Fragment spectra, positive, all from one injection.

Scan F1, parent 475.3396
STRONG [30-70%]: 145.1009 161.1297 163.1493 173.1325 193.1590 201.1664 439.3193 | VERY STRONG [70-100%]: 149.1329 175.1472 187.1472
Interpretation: Assigned ions: 187.1472 C14H19+, 175.1472 C13H19+, 173.1325 C13H17+, 149.1329 C11H17+. Composition C29H47O5+; not identified further. (p = 0.99). RT 342 s.

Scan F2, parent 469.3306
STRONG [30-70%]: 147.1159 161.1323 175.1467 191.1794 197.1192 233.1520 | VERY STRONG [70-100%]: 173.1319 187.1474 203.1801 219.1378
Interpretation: Assigned ions: 219.1378 C14H19O2+, 187.1474 C14H19+, 173.1319 C13H17+. Composition C30H45O4+; not identified further. Likely class: Prenol lipids. (p = 1.00). RT 343 s.

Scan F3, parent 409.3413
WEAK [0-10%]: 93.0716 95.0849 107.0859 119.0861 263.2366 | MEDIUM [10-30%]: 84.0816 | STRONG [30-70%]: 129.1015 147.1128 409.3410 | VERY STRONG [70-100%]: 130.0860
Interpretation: Assigned ions: 147.1128 C6H15N2O2+, 130.0860 C6H12NO2+, 129.1015 C6H13N2O+, 84.0816 C5H10N+. Level 3: C24H44N2O3 | [M+H]+ | FA 18:2 amide of lysine or isomer. Compound class: N-acyl amide. RT 364 s.

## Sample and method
Organism: Mus musculus
Mass spectrometer: impact
Sample: health: healthy; material: caecum tissue; method: C18 RP-UHPLC, Bruker Maxis Impact, positive ESI; extract: methanol-water (1:1)
Dataset: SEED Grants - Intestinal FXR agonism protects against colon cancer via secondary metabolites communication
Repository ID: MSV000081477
